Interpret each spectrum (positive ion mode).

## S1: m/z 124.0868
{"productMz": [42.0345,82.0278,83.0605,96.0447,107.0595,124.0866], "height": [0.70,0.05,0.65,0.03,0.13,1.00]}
Ion formula C6H10N3+; adduct and structure open. Confidence 1.00. tR 111.0 min.
Peak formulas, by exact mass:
124.0866: precursor
107.0595: C6H7N2+
83.0605: C4H7N2+
42.0345: C2H4N+

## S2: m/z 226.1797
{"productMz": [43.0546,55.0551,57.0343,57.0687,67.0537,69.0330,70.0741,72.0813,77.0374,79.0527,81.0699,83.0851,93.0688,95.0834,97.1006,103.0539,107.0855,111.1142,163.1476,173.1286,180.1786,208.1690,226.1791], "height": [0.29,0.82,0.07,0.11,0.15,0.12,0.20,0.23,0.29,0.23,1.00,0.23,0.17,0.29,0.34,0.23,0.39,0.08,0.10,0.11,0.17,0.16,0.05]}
Ion C13H24NO2+, likely [M+H]+ of C13H23NO2; structure open. Confidence 0.90. tR 111.1 min.
Peak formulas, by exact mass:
226.1791: precursor
208.1690: C13H22NO+
163.1476: C12H19+
107.0855: C8H11+
103.0539: C8H7+
97.1006: C7H13+
93.0688: C7H9+
83.0851: C6H11+
81.0699: C6H9+
72.0813: C4H10N+
69.0330: C4H5O+
67.0537: C5H7+
57.0343: C3H5O+
55.0551: C4H7+
43.0546: C3H7+

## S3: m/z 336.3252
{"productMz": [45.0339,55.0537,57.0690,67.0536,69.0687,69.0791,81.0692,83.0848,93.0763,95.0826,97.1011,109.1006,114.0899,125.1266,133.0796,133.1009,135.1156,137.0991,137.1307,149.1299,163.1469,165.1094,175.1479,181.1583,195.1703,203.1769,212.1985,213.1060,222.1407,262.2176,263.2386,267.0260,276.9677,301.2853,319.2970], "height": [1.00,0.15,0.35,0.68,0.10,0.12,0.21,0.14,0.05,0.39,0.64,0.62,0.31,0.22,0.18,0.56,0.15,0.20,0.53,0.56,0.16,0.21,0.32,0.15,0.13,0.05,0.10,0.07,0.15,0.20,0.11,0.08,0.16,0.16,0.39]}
Ion formula C22H42NO+; adduct and structure open. Confidence 0.96. tR 111.1 min.
Peak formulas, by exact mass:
181.1583: C12H21O+
175.1479: C13H19+
133.1009: C10H13+
109.1006: C8H13+
97.1011: C7H13+
83.0848: C6H11+
81.0692: C6H9+
67.0536: C5H7+
57.0690: C4H9+
55.0537: C4H7+
45.0339: C2H5O+

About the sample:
Organism or sample type: Homo sapiens
Acquired on: 6545 Q-TOF LC/MS
Study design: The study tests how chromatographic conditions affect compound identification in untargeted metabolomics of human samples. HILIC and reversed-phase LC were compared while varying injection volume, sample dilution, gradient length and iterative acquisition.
Dose: 8 uL injection
Title: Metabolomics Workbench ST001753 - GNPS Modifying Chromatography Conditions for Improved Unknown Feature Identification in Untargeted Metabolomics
Keywords: GNPS
